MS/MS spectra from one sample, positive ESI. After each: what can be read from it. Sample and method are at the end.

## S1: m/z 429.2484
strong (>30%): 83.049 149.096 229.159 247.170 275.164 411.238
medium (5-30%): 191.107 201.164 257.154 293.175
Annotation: The ion is C22H37O8+. tR 477 s.
Assigned peaks: 83.049 = C5H7O+ | 149.096 = C10H13O+ | 191.107 = C12H15O2+ | 201.164 = C15H21+ | 229.159 = C16H21O+ | 247.170 = C16H23O2+ loss of C6H14O6 | 293.175 = C17H25O4+ loss of C5H12O4 | 411.238 = C22H35O7+ loss of H2O

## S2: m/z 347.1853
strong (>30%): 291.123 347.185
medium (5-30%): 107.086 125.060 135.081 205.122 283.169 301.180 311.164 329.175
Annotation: The ion is C20H27O5+. tR 477 s.
Assigned peaks: 107.086 = C8H11+ | 125.060 = C7H9O2+ | 135.081 = C9H11O+ | 205.122 = C13H17O2+ loss of C7H10O3 | 283.169 = C19H23O2+ loss of CH2O2 + H2O | 291.123 = C16H19O5+ loss of C4H8 | 301.180 = C19H25O3+ loss of CH2O2 | 311.164 = C20H23O3+ loss of 2 H2O | 329.175 = C20H25O4+ loss of H2O | 347.185 = C20H27O5+ precursor

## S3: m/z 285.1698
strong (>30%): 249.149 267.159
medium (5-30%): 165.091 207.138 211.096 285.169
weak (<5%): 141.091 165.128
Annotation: C15H25O5+; most likely C15H24O5 as [M+H]+. No structure assigned. tR 478 s.
Assigned peaks: 165.091 = C10H13O2+ loss of C5H12O3 | 207.138 = C13H19O2+ loss of C2H6O3 | 211.096 = C11H15O4+ loss of C4H10O | 249.149 = C15H21O3+ loss of 2 H2O | 267.159 = C15H23O4+ loss of H2O | 285.169 = C15H25O5+ precursor
Possible structures for C15H24O5 [M+H]+ (probability): Dihydroartemisinin, CC1CCC2C(C)C(O)OC3OC4(C)CCC1C32OO4 15% | CC(C)(C)C1(O)CC2OCCC23COC2OCC(O)C231 3% | none of these 82%

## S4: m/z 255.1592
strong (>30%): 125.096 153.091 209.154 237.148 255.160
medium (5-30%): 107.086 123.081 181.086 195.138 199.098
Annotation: The ion is C14H23O4+. tR 479 s.
Assigned peaks: 107.086 = C8H11+ loss of C6H12O4 | 123.081 = C8H11O+ loss of C6H12O3 | 125.096 = C8H13O+ loss of C6H10O3 | 153.091 = C9H13O2+ loss of C5H10O2 | 181.086 = C10H13O3+ loss of C4H10O | 195.138 = C12H19O2+ loss of C2H4O2 | 209.154 = C13H21O2+ loss of CH2O2 | 237.148 = C14H21O3+ loss of H2O | 255.160 = C14H23O4+ precursor

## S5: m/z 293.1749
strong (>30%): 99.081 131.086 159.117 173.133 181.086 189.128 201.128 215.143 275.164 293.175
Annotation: The ion is C17H25O4+. May be an in-source fragment of S1. tR 480 s.
Assigned peaks: 99.081 = C6H11O+ loss of C11H14O3 | 131.086 = C10H11+ loss of C7H14O4 | 159.117 = C12H15+ loss of C5H10O4 | 173.133 = C13H17+ loss of C4H8O4 | 181.086 = C10H13O3+ loss of C7H12O | 189.128 = C13H17O+ loss of C4H8O3 | 201.128 = C14H17O+ loss of C3H8O3 | 215.143 = C15H19O+ loss of C2H6O3 | 275.164 = C17H23O3+ loss of H2O | 293.175 = C17H25O4+ precursor

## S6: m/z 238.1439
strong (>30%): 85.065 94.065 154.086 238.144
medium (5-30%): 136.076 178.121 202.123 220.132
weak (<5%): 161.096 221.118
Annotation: The ion is C13H20NO3+. tR 483 s.
Assigned peaks: 85.065 = C5H9O+ loss of C8H11NO2 | 94.065 = C6H8N+ loss of C7H12O3 | 136.076 = C8H10NO+ loss of C5H10O2 | 154.086 = C8H12NO2+ loss of C5H8O | 161.096 = C11H13O+ loss of C2H7NO2 | 202.123 = C13H16NO+ loss of 2 H2O | 238.144 = C13H20NO3+ precursor

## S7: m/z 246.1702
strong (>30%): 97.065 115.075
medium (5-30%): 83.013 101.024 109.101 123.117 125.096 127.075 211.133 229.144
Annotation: The ion is C12H24NO4+. tR 484 s.
Assigned peaks: 83.013 = C4H3O2+ loss of C8H21NO2 | 97.065 = C6H9O+ loss of C6H15NO3 | 101.024 = C4H5O3+ loss of C8H19NO | 109.101 = C8H13+ loss of C4H11NO4 | 115.075 = C6H11O2+ loss of C6H13NO2 | 123.117 = C9H15+ loss of C3H9NO4 | 125.096 = C8H13O+ loss of C4H11NO3 | 127.075 = C7H11O2+ loss of C5H13NO2 | 211.133 = C12H19O3+ loss of H2O + NH3 | 229.144 = C12H21O4+ loss of NH3

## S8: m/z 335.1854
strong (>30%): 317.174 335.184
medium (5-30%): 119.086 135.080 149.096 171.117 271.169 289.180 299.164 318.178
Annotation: The ion is C19H27O5+. tR 487 s.
Assigned peaks: 119.086 = C9H11+ | 135.080 = C9H11O+ | 149.096 = C10H13O+ loss of C9H14O4 | 171.117 = C13H15+ loss of C6H12O5 | 271.169 = C18H23O2+ loss of CH2O2 + H2O | 289.180 = C18H25O3+ loss of CH2O2 | 299.164 = C19H23O3+ loss of 2 H2O | 317.174 = C19H25O4+ loss of H2O | 335.184 = C19H27O5+ precursor

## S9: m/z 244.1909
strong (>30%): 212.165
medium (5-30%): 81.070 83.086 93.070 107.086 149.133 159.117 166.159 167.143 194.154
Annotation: C13H26NO3+; most likely C13H25NO3 as [M+H]+. No structure assigned. Class: Fatty Acyls. tR 487 s.
Assigned peaks: 81.070 = C6H9+ loss of C7H17NO3 | 83.086 = C6H11+ loss of C7H15NO3 | 93.070 = C7H9+ loss of C6H17NO3 | 107.086 = C8H11+ loss of C5H15NO3 | 149.133 = C11H17+ loss of C2H9NO3 | 159.117 = C12H15+ loss of CH11NO3 | 166.159 = C11H20N+ loss of C2H6O3 | 167.143 = C11H19O+ loss of C2H7NO2 | 194.154 = C12H20NO+ loss of CH6O2 | 212.165 = C12H22NO2+ loss of CH4O

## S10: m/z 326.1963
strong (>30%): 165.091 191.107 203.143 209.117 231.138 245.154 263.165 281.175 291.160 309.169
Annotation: C17H28NO5+; most likely C17H24O5 as [M+NH4]+. No structure assigned. tR 488 s.
Assigned peaks: 165.091 = C10H13O2+ loss of C7H15NO3 | 191.107 = C12H15O2+ loss of C5H13NO3 | 203.143 = C14H19O+ loss of C3H9NO4 | 209.117 = C12H17O3+ loss of C5H11NO2 | 231.138 = C15H19O2+ loss of C2H9NO3 | 245.154 = C16H21O2+ loss of CH7NO3 | 263.165 = C16H23O3+ loss of CH5NO2 | 281.175 = C16H25O4+ loss of CH3NO | 291.160 = C17H23O4+ loss of H2O + NH3 | 309.169 = C17H25O5+ loss of NH3
Possible structures for C17H24O5 [M+NH4]+ (probability): Cytosporin A, CCCCCC1=C(C=O)C2OC(C)(C)C(O)CC23OC3C1=O 38% | CC(=O)C1=C(C)C2CCC(C)C3CCC4(C)OOC23C(O1)O4 9% | C=CCC1C(=O)OC2OC3(C)CCC4C(C)CCC1C24OO3 5% | none of these 48%

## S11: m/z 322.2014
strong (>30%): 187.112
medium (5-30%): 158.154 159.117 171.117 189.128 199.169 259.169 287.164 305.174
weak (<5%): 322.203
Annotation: The ion is C18H28NO4+. tR 488 s.
Assigned peaks: 158.154 = C9H20NO+ loss of C9H8O3 | 159.117 = C12H15+ loss of C6H13NO4 | 171.117 = C13H15+ loss of C5H13NO4 | 187.112 = C13H15O+ loss of C5H13NO3 | 189.128 = C13H17O+ loss of C5H11NO3 | 199.169 = C12H23O2+ loss of C6H5NO2 | 259.169 = C17H23O2+ loss of CH5NO2 | 287.164 = C18H23O3+ loss of H2O + NH3 | 305.174 = C18H25O4+ loss of NH3 | 322.203 = C18H28NO4+ precursor

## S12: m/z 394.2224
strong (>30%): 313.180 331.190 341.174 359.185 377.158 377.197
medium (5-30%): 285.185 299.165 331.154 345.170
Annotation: C21H32NO6+; most likely C21H28O6 as [M+NH4]+. No structure assigned. tR 488 s.
Assigned peaks: 285.185 = C19H25O2+ loss of C2H7NO4 | 299.165 = C19H23O3+ loss of C2H9NO3 | 313.180 = C20H25O3+ loss of CH7NO3 | 331.154 = C19H23O5+ loss of C2H9NO | 331.190 = C20H27O4+ loss of CH5NO2 | 341.174 = C21H25O4+ loss of 2 H2O + NH3 | 345.170 = C20H25O5+ loss of CH7NO | 359.185 = C21H27O5+ loss of H2O + NH3 | 377.197 = C21H29O6+ loss of NH3

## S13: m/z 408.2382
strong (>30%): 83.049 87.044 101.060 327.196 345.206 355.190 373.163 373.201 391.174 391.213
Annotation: C22H34NO6+; most likely C22H30O6 as [M+NH4]+. No structure assigned. tR 488 s.
Assigned peaks: 83.049 = C5H7O+ | 87.044 = C4H7O2+ | 101.060 = C5H9O2+ | 327.196 = C21H27O3+ loss of CH7NO3 | 345.206 = C21H29O4+ loss of CH5NO2 | 355.190 = C22H27O4+ loss of 2 H2O + NH3 | 373.201 = C22H29O5+ loss of H2O + NH3 | 391.213 = C22H31O6+ loss of NH3

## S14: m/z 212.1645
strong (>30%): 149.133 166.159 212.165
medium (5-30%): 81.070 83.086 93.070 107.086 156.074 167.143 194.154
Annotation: The ion is C12H22NO2+. tR 489 s.
Assigned peaks: 81.070 = C6H9+ loss of C6H13NO2 | 83.086 = C6H11+ loss of C6H11NO2 | 93.070 = C7H9+ loss of C5H13NO2 | 107.086 = C8H11+ loss of C4H11NO2 | 149.133 = C11H17+ loss of CH5NO2 | 166.159 = C11H20N+ loss of CH2O2 | 167.143 = C11H19O+ loss of CH3NO | 194.154 = C12H20NO+ loss of H2O | 212.165 = C12H22NO2+ precursor

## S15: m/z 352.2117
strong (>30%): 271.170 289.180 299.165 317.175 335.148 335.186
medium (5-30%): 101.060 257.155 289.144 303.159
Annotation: C19H30NO5+; most likely C19H26O5 as [M+NH4]+. No structure assigned. tR 489 s.
Assigned peaks: 101.060 = C5H9O2+ | 271.170 = C18H23O2+ loss of CH7NO3 | 289.144 = C17H21O4+ loss of C2H9NO | 289.180 = C18H25O3+ loss of CH5NO2 | 299.165 = C19H23O3+ loss of 2 H2O + NH3 | 303.159 = C18H23O4+ loss of CH7NO | 317.175 = C19H25O4+ loss of H2O + NH3 | 335.186 = C19H27O5+ loss of NH3

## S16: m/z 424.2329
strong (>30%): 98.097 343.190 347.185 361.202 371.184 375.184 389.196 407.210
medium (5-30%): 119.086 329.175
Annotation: The ion is C22H34NO7+. tR 490 s.
Assigned peaks: 119.086 = C9H11+ | 329.175 = C20H25O4+ loss of C2H9NO3 | 343.190 = C21H27O4+ loss of CH7NO3 | 347.185 = C20H27O5+ loss of C2H7NO2 | 361.202 = C21H29O5+ loss of CH5NO2 | 389.196 = C22H29O6+ loss of H2O + NH3

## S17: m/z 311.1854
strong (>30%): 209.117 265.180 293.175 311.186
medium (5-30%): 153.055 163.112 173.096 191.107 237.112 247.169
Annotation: The ion is C17H27O5+. tR 490 s.
Assigned peaks: 153.055 = C8H9O3+ loss of C9H18O2 | 163.112 = C11H15O+ loss of C6H12O4 | 191.107 = C12H15O2+ loss of C5H12O3 | 209.117 = C12H17O3+ loss of C5H10O2 | 237.112 = C13H17O4+ loss of C4H10O | 247.169 = C16H23O2+ loss of CH2O2 + H2O | 265.180 = C16H25O3+ loss of CH2O2 | 293.175 = C17H25O4+ loss of H2O | 311.186 = C17H27O5+ precursor

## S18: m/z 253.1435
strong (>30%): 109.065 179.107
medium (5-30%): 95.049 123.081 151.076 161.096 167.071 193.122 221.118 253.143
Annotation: The ion is C14H21O4+. tR 493 s.
Assigned peaks: 95.049 = C6H7O+ loss of C8H14O3 | 109.065 = C7H9O+ loss of C7H12O3 | 123.081 = C8H11O+ loss of C6H10O3 | 151.076 = C9H11O2+ loss of C5H10O2 | 161.096 = C11H13O+ loss of C3H8O3 | 167.071 = C9H11O3+ loss of C5H10O | 179.107 = C11H15O2+ loss of C3H6O2 | 193.122 = C12H17O2+ loss of C2H4O2 | 221.118 = C13H17O3+ loss of CH4O | 253.143 = C14H21O4+ precursor

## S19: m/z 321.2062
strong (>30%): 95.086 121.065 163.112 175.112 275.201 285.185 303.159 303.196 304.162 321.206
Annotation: C19H29O4+; most likely C19H28O4 as [M+H]+. No structure assigned. tR 493 s.
Assigned peaks: 95.086 = C7H11+ | 121.065 = C8H9O+ | 163.112 = C11H15O+ loss of C8H14O3 | 175.112 = C12H15O+ loss of C7H14O3 | 275.201 = C18H27O2+ loss of CH2O2 | 285.185 = C19H25O2+ loss of 2 H2O | 303.196 = C19H27O3+ loss of H2O | 321.206 = C19H29O4+ precursor

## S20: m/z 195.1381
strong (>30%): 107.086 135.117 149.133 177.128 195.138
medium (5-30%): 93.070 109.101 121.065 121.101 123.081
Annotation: The ion is C12H19O2+. tR 494 s.
Assigned peaks: 93.070 = C7H9+ loss of C5H10O2 | 107.086 = C8H11+ loss of C4H8O2 | 109.101 = C8H13+ loss of C4H6O2 | 121.065 = C8H9O+ loss of C4H10O | 121.101 = C9H13+ loss of C3H6O2 | 123.081 = C8H11O+ loss of C4H8O | 135.117 = C10H15+ loss of C2H4O2 | 149.133 = C11H17+ loss of CH2O2 | 177.128 = C12H17O+ loss of H2O | 195.138 = C12H19O2+ precursor

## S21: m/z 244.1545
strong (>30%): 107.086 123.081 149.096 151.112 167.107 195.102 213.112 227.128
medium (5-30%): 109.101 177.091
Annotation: The ion is C12H22NO4+. tR 495 s.
Assigned peaks: 107.086 = C8H11+ loss of C4H11NO4 | 109.101 = C8H13+ loss of C4H9NO4 | 123.081 = C8H11O+ loss of C4H11NO3 | 149.096 = C10H13O+ loss of C2H9NO3 | 151.112 = C10H15O+ loss of C2H7NO3 | 167.107 = C10H15O2+ loss of C2H7NO2 | 177.091 = C11H13O2+ loss of CH9NO2 | 195.102 = C11H15O3+ loss of CH7NO | 213.112 = C11H17O4+ loss of CH5N | 227.128 = C12H19O4+ loss of NH3

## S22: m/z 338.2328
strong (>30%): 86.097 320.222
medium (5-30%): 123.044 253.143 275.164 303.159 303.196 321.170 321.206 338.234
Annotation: The ion is C19H32NO4+. tR 500 s.
Assigned peaks: 86.097 = C5H12N+ | 123.044 = C7H7O2+ | 253.143 = C14H21O4+ loss of C5H11N | 275.164 = C17H23O3+ loss of C2H9NO | 303.196 = C19H27O3+ loss of H2O + NH3 | 320.222 = C19H30NO3+ loss of H2O | 321.206 = C19H29O4+ loss of NH3 | 338.234 = C19H32NO4+ precursor

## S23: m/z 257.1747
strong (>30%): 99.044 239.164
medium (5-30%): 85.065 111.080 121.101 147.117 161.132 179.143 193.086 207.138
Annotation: The ion is C14H25O4+. tR 503 s.
Assigned peaks: 85.065 = C5H9O+ loss of C9H16O3 | 99.044 = C5H7O2+ loss of C9H18O2 | 111.080 = C7H11O+ loss of C7H14O3 | 121.101 = C9H13+ loss of C5H12O4 | 147.117 = C11H15+ loss of C3H10O4 | 161.132 = C12H17+ loss of C2H8O4 | 179.143 = C12H19O+ loss of C2H6O3 | 207.138 = C13H19O2+ loss of CH6O2 | 239.164 = C14H23O3+ loss of H2O

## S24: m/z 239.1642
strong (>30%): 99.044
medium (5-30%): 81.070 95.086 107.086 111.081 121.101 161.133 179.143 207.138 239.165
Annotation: The ion is C14H23O3+. tR 506 s.
Assigned peaks: 81.070 = C6H9+ loss of C8H14O3 | 95.086 = C7H11+ loss of C7H12O3 | 99.044 = C5H7O2+ loss of C9H16O | 107.086 = C8H11+ loss of C6H12O3 | 111.081 = C7H11O+ loss of C7H12O2 | 121.101 = C9H13+ loss of C5H10O3 | 161.133 = C12H17+ loss of C2H6O3 | 179.143 = C12H19O+ loss of C2H4O2 | 207.138 = C13H19O2+ loss of CH4O | 239.165 = C14H23O3+ precursor

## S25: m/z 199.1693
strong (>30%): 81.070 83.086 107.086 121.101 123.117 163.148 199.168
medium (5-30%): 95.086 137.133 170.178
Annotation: The ion is C12H23O2+. tR 506 s.
Assigned peaks: 81.070 = C6H9+ loss of C6H14O2 | 83.086 = C6H11+ loss of C6H12O2 | 95.086 = C7H11+ loss of C5H12O2 | 107.086 = C8H11+ loss of C4H12O2 | 121.101 = C9H13+ loss of C3H10O2 | 123.117 = C9H15+ loss of C3H8O2 | 137.133 = C10H17+ loss of C2H6O2 | 163.148 = C12H19+ loss of 2 H2O | 199.168 = C12H23O2+ precursor

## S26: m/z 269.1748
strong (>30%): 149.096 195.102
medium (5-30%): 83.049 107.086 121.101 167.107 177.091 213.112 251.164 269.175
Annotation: C15H25O4+; most likely C15H24O4 as [M+H]+. No structure assigned. tR 508 s.
Assigned peaks: 83.049 = C5H7O+ loss of C10H18O3 | 107.086 = C8H11+ loss of C7H14O4 | 121.101 = C9H13+ loss of C6H12O4 | 149.096 = C10H13O+ loss of C5H12O3 | 167.107 = C10H15O2+ loss of C5H10O2 | 195.102 = C11H15O3+ loss of C4H10O | 213.112 = C11H17O4+ loss of C4H8 | 251.164 = C15H23O3+ loss of H2O | 269.175 = C15H25O4+ precursor

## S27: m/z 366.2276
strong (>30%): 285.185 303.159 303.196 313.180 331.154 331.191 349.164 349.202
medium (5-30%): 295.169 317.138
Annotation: C20H32NO5+; most likely C20H28O5 as [M+NH4]+. No structure assigned. tR 509 s.
Assigned peaks: 285.185 = C19H25O2+ loss of CH7NO3 | 295.169 = C20H23O2+ loss of H9NO3 | 303.159 = C18H23O4+ loss of C2H9NO | 303.196 = C19H27O3+ loss of CH5NO2 | 313.180 = C20H25O3+ loss of 2 H2O + NH3 | 331.191 = C20H27O4+ loss of H2O + NH3 | 349.202 = C20H29O5+ loss of NH3

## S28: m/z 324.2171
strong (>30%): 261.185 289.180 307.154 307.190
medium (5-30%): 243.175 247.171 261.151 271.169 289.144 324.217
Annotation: C18H30NO4+; most likely C18H26O4 as [M+NH4]+. No structure assigned. tR 509 s.
Assigned peaks: 243.175 = C17H23O+ loss of CH7NO3 | 261.185 = C17H25O2+ loss of CH5NO2 | 271.169 = C18H23O2+ loss of 2 H2O + NH3 | 289.180 = C18H25O3+ loss of H2O + NH3 | 307.190 = C18H27O4+ loss of NH3 | 324.217 = C18H30NO4+ precursor

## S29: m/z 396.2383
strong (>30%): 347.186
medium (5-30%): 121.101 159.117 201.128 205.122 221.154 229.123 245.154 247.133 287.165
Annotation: C21H34NO6+; most likely C21H30O6 as [M+NH4]+. No structure assigned. tR 509 s.
Assigned peaks: 121.101 = C9H13+ | 159.117 = C12H15+ | 201.128 = C14H17O+ loss of C7H17NO5 | 205.122 = C13H17O2+ loss of C8H17NO4 | 221.154 = C14H21O2+ loss of C7H13NO4 | 245.154 = C16H21O2+ loss of C5H13NO4 | 247.133 = C15H19O3+ loss of C6H15NO3 | 287.165 = C18H23O3+ loss of C3H11NO3 | 347.186 = C20H27O5+ loss of CH7NO

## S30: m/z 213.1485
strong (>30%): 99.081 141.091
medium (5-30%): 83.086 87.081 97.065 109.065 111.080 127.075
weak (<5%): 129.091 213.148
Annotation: The ion is C12H21O3+. tR 513 s.
Assigned peaks: 83.086 = C6H11+ loss of C6H10O3 | 87.081 = C5H11O+ loss of C7H10O2 | 97.065 = C6H9O+ loss of C6H12O2 | 99.081 = C6H11O+ loss of C6H10O2 | 109.065 = C7H9O+ loss of C5H12O2 | 111.080 = C7H11O+ loss of C5H10O2 | 127.075 = C7H11O2+ loss of C5H10O | 129.091 = C7H13O2+ loss of C5H8O | 141.091 = C8H13O2+ loss of C4H8O | 213.148 = C12H21O3+ precursor

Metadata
Source given for the study: Ocean Environmental Samples
MS platform: Q Exactive
Method: Q Exactive LC-MS
Data set: 220420 PlumesBlooms EnvMetabOrbi
Keywords: Ocean
MassIVE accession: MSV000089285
